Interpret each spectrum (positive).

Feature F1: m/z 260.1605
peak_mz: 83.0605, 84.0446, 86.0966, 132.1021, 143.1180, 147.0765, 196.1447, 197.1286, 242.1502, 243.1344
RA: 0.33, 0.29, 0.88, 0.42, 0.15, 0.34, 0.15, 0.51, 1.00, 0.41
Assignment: Ion C11H22N3O4+, likely [M+H]+ of C11H21N3O4; structure open. Likely class: Carboxylic acids and derivatives. RT = 102 s.
Possible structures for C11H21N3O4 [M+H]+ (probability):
Gln-Ile, CCC(C)C(NC(=O)C(N)CCC(N)=O)C(=O)O 0.10
Gln-Leu, CC(C)CC(NC(=O)C(N)CCC(N)=O)C(=O)O 0.06
none of these 0.84
Fragment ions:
243.1344 C11H19N2O4+ (loss of NH3)
242.1502 C11H20N3O3+ (loss of H2O)
197.1286 C10H17N2O2+ (loss of CH5NO2)
196.1447 C10H18N3O+ (loss of CH2O2 + H2O)
147.0765 C5H11N2O3+
143.1180 C7H15N2O+
132.1021 C6H14NO2+
86.0966 C5H12N+
84.0446 C4H6NO+
83.0605 C4H7N2+

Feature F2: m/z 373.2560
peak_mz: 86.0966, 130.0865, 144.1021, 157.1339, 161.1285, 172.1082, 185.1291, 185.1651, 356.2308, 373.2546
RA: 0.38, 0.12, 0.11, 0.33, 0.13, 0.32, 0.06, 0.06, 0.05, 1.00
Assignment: Ion C16H33N6O4+, likely [M+H]+ of C16H32N6O4; structure open. Likely class: Polypeptides. RT = 103 s.
Fragment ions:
373.2546 precursor
185.1651 C10H21N2O+
185.1291 C9H17N2O2+
172.1082 C7H14N3O2+
161.1285 C7H17N2O2+
157.1339 C8H17N2O+
144.1021 C7H14NO2+
130.0865 C6H12NO2+
86.0966 C5H12N+

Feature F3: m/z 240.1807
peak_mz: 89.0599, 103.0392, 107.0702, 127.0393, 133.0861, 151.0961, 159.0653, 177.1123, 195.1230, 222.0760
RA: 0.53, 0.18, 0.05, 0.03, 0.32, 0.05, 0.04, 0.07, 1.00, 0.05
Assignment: Ion C10H26NO5+, likely [M+NH4]+ of C10H22O5; structure open. Likely class: Organooxygen compounds. RT = 103 s.
Possible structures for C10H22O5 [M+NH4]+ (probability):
3,6,9,12-Tetraoxatetradecan-1-ol, CCOCCOCCOCCOCCO 0.43
none of these 0.57
Fragment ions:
195.1230 C8H19O5+ (loss of C2H7N)
177.1123 C8H17O4+ (loss of C2H9NO)
151.0961 C6H15O4+ (loss of C4H11NO)
107.0702 C4H11O3+
103.0392 C4H7O3+
89.0599 C4H9O2+

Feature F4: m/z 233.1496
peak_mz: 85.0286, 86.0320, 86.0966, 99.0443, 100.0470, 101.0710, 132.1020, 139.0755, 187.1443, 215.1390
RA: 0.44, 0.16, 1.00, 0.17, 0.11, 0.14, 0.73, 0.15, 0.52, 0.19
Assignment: Ion C10H21N2O4+, likely [M+H]+ of C10H20N2O4; structure open. Likely class: Carboxylic acids and derivatives. RT = 105 s.
Fragment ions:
215.1390 C10H19N2O3+ (loss of H2O)
187.1443 C9H19N2O2+ (loss of CH2O2)
139.0755 C8H11O2+ (loss of C2H10N2O2)
132.1020 C6H14NO2+
101.0710 C4H9N2O+
99.0443 C5H7O2+
86.0966 C5H12N+
85.0286 C4H5O2+

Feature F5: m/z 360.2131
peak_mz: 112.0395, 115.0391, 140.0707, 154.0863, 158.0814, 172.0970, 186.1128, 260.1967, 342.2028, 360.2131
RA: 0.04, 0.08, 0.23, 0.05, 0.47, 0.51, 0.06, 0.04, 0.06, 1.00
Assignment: Composition C16H30N3O6+; not identified further. RT = 106 s.
Fragment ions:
360.2131 precursor
342.2028 C16H28N3O5+ (loss of H2O)
260.1967 C12H26N3O3+
186.1128 C9H16NO3+
172.0970 C8H14NO3+
158.0814 C7H12NO3+
154.0863 C8H12NO2+
140.0707 C7H10NO2+
115.0391 C5H7O3+
112.0395 C5H6NO2+

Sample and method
Organism: Pseudo-nitzschia cuspidata
Mass spectrometer: Q Exactive
Method: Q Exactive
Treatment: jasmonic acid
Study: 220420 PcuspJA EnvMetabOrbi
